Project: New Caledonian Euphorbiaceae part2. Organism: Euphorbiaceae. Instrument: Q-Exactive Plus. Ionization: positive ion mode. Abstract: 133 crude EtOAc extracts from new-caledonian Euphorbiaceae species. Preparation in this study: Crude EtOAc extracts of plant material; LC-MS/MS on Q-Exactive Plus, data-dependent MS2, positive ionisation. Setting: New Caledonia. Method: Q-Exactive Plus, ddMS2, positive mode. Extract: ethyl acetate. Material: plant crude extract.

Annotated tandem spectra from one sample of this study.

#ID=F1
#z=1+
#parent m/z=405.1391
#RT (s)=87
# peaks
[85.029,14%] <C4H5O2+>
[95.049,12%] <C6H7O+>
[123.045,23%] <C7H7O2+>
[125.023,76%] <C6H5O3+>
[137.059,4%] <C8H9O2+>
[139.039,14%] <C7H7O3+>
[141.055,5%] <C7H9O3+>
[151.039,45%] <C8H7O3+>
[165.055,24%] <C9H9O3+>
[167.034,21%] <C8H7O4+>
[169.049,6%] <C8H9O4+>
[193.049,13%] <C10H9O4+>
[211.060,100%] <C10H11O5+>
[212.063,4%]
[229.072,9%] <C10H13O6+>
[355.073,3%]
$$$$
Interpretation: Level 3: C17H24O11 | [M+H]+ | COC(=O)C1=COC(OC2OC(CO)C(O)C(O)C2O)C2C(C)CC(=O)C12O or isomer. (Lipids and lipid-like molecules / Prenol lipids)

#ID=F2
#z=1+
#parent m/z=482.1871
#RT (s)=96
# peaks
[139.039,100%] <C7H7O3+>
[151.039,55%] <C8H7O3+>
[165.055,86%] <C9H9O3+>
[183.065,4%] <C9H11O4+>
[193.050,15%] <C10H9O4+>
[211.060,24%] <C10H11O5+>
[225.075,38%] <C11H13O5+>
[229.071,5%] <C10H13O6+>
[284.311,4%]
[361.191,4%]
[439.766,4%]
$$$$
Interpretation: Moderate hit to Diderroside, COC(=O)C1=COC(OC2OC(CO)C(O)C(O)C2O)C(C(C)OC(C)=O)C1CC(=O)O; C19H28O13 as [M+NH4]+. The formula is firmer than the structure. Class: Prenol lipids.

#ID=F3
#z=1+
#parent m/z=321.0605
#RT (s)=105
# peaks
[111.044,6%]
[139.039,53%] <C7H7O3+>
[140.042,5%]
[149.023,87%] <C8H5O3+>
[150.029,12%]
[153.018,100%] <C7H5O4+>
[154.021,11%]
[167.034,27%] <C8H7O4+>
[195.029,15%] <C9H7O5+>
[201.055,6%] <C12H9O3+>
[219.029,10%]
[229.049,18%] <C13H9O4+ (C2H4O4 lost)>
[247.060,61%] <C13H11O5+ (C2H2O3 lost)>
[248.063,14%]
[257.044,14%] <C14H9O5+ (CH2O2 + H2O lost)>
[275.055,27%] <C14H11O6+ (CH2O2 lost)>
[276.058,7%]
[303.050,5%] <C15H11O7+ (H2O lost)>
$$$$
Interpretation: [M+H]+ of C15H12O8. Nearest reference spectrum Dihydromyricetin, C1(c2cc(O)c(O)c(O)c2)Oc2cc(O)cc(O)c2C(O)C1=O; the fit is partial, so an isomer is as likely.

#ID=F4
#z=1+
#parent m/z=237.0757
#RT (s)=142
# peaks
[149.060,4%]
[161.023,9%] <C9H5O3+ (C3H8O2 lost)>
[176.047,8%]
[177.055,10%]
[179.034,11%] <C9H7O4+ (C3H6O lost)>
[183.912,3%]
[194.057,4%]
[204.042,34%] <C11H8O4+•>
[205.047,4%]
[207.029,98%] <C10H7O5+ (C2H6 lost)>
[208.032,6%]
[213.922,4%]
[221.045,4%] <C11H9O5+ (CH4 lost)>
[222.052,100%] <C11H10O5+•>
[223.056,6%]
[237.076,49%] <C12H13O5+ precursor>
$$$$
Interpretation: C12H12O5, [M+H]+: 5,6,7-Trimethoxycoumarin or an isomer (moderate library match). COc1cc2oc(=O)ccc2c(OC)c1OC Alternative with the same formula: 6,7,8-trimethoxychromen-2-one (COc1cc2ccc(=O)oc2c(OC)c1OC). (Phenylpropanoids and polyketides / Coumarins and derivatives)

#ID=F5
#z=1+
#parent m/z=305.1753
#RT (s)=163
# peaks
[121.101,20%] <C9H13+>
[139.112,3%] <C9H15O+>
[145.065,4%] <C10H9O+>
[151.039,79%] <C8H7O3+>
[152.042,3%]
[191.070,2%] <C11H11O3+>
[201.091,13%] <C13H13O2+>
[305.175,100%] <C18H25O4+ precursor>
$$$$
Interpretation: Level 2: 2,6-dihydroxy-7-methoxy-1,1,4a-trimethyl-3,4,10,10a-tetrahydro-2H-phenanthren-9-one | C18H24O4 | [M+H]+ | COc1cc2c(cc1O)C1(C)CCC(O)C(C)(C)C1CC2=O. (Lipids and lipid-like molecules / Prenol lipids)

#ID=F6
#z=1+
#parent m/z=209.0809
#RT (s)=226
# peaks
[139.075,6%] <C8H11O2+ (C3H2O2 lost)>
[163.075,43%] <C10H11O2+ (CH2O2 lost)>
[181.086,25%] <C10H13O3+ (CO lost)>
[191.070,100%] <C11H11O3+ (H2O lost)>
[192.073,8%]
[203.938,5%]
[209.081,31%] <C11H13O4+ precursor>
$$$$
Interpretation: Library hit: Pyrenocine A; C11H12O4; [M+H]+; CC=CC(=O)c1c(OC)cc(=O)oc1C. Compound class: Organic oxygen compounds > Organooxygen compounds.

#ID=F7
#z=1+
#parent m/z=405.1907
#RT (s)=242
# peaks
[107.049,18%] <C7H7O+>
[123.044,8%] <C7H7O2+>
[135.081,4%] <C9H11O+>
[145.101,5%] <C11H13+>
[155.070,8%] <C8H11O3+ from *c1cc(OC)c(O)c(OC)c1>
[163.075,12%] <C10H11O2+>
[167.070,100%] <C9H11O3+>
[168.074,15%]
[173.096,12%] <C12H13O+>
[181.050,22%] <C9H9O4+>
[181.086,14%] <C10H13O3+>
[183.065,6%] <C9H11O4+>
[191.107,6%] <C12H15O2+>
[195.102,20%] <C11H15O3+>
[196.105,4%]
[201.091,12%] <C13H13O2+>
[219.102,9%] <C13H15O3+>
[251.128,12%] <C14H19O4+ from *C1OC(c2cc(OC)c(O)c(OC)c2)C(C)C1C>
$$$$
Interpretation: C22H28O7, seen as [M+H]+. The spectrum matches Fragransin B2, COc1cc(C2OC(c3cc(OC)c(O)c(OC)c3)C(C)C2C)cc(OC)c1O (MSI level 2). Compound class: Furanoid lignans.

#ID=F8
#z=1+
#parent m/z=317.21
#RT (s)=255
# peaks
[81.070,20%] <C6H9+>
[95.086,26%] <C7H11+>
[107.086,27%] <C8H11+>
[109.102,27%] <C8H13+>
[119.086,37%] <C9H11+>
[121.101,22%] <C9H13+>
[133.101,35%] <C10H13+>
[135.117,24%]
[147.080,79%] <C10H11O+>
[147.117,23%] <C11H15+>
[161.096,39%] <C11H13O+>
[173.096,23%] <C12H13O+>
[187.112,36%] <C13H15O+>
[228.187,22%]
[253.195,40%] <C19H25+ (CH2O2 + H2O lost)>
[271.206,100%] <C19H27O+ (CH2O2 lost)>
[299.200,30%]
[317.212,36%] <C20H29O3+ precursor>
$$$$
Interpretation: Level 3: C20H30O4 | [M+H-H2O]+ | 7-hydroxy-1,4a-dimethyl-9-oxo-7-propan-2-yl-2,3,4,4b,5,6,10,10a-octahydrophenanthrene-1-carboxylic acid or isomer | CC(C)C1(O)C=C2C(=O)CC3C(C)(C(=O)O)CCCC3(C)C2CC1. (Lipids and lipid-like molecules > Prenol lipids)

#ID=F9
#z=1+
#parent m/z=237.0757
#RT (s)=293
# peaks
[55.935,3%]
[121.101,2%]
[144.089,2%]
[163.039,3%] <C9H7O3+ (C3H6O2 lost)>
[176.047,16%] <C10H8O3+•>
[178.062,9%] <C10H10O3+•>
[181.086,2%] <C10H13O3+ (C2O2 lost)>
[183.912,3%]
[191.034,10%] <C10H7O4+ (C2H6O lost)>
[193.049,14%] <C10H9O4+ (C2H4O lost)>
[204.042,13%] <C11H8O4+•>
[204.110,5%]
[207.029,12%] <C10H7O5+ (C2H6 lost)>
[209.080,3%]
[213.923,5%]
[221.044,6%] <C11H9O5+ (CH4 lost)>
[222.052,28%] <C11H10O5+•>
[237.075,100%] <C12H13O5+ precursor>
$$$$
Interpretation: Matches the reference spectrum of 6,7,8-trimethoxychromen-2-one. Formula C12H12O5, ion [M+H]+, structure c1cc2cc(OC)c(OC)c(OC)c2oc1=O. Class: Phenylpropanoids and polyketides > Coumarins and derivatives.

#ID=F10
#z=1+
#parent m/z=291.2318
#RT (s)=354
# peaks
[81.070,79%] <C6H9+>
[93.070,44%] <C7H9+>
[95.086,61%] <C7H11+>
[105.070,21%] <C8H9+>
[107.086,70%] <C8H11+>
[109.101,36%] <C8H13+>
[119.086,23%] <C9H11+>
[121.101,44%] <C9H13+>
[133.101,24%] <C10H13+>
[135.117,30%] <C10H15+>
[145.101,23%] <C11H13+>
[147.117,34%] <C11H15+>
[149.133,100%] <C11H17+>
[159.117,28%] <C12H15+>
[161.132,20%] <C12H17+>
[173.133,26%] <C13H17+>
[199.148,31%]
[255.211,53%] <C19H27+ (2 H2O lost)>
$$$$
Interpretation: C19H30O2, seen as [M+H]+. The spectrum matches Dihydrotestosterone, CC12CCC3C(CCC4CC(=O)CCC43C)C1CCC2O (MSI level 2). Alternative with the same formula: Androsterone (CC12CCC3C(CCC4CC(O)CCC43C)C1CCC2=O). (Lipids and lipid-like molecules > Steroids and steroid derivatives)

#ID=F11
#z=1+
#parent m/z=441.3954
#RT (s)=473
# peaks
[55.055,37%] <C4H7+>
[57.071,81%] <C4H9+>
[67.055,43%] <C5H7+>
[69.071,100%] <C5H9+>
[71.086,62%] <C5H11+>
[81.070,74%] <C6H9+>
[83.086,87%] <C6H11+>
[85.102,31%] <C6H13+>
[93.070,27%] <C7H9+>
[95.086,87%] <C7H11+>
[97.102,70%] <C7H13+>
[107.086,32%] <C8H11+>
[109.102,53%] <C8H13+>
[111.117,29%] <C8H15+>
[121.102,38%] <C9H13+>
[123.117,25%] <C9H15+>
[135.117,37%] <C10H15+>
[427.282,85%]
$$$$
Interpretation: C27H52O4, seen as [M+H]+: MG 24:1. Double-bond position and branching are not determined. (monoacylglycerol)
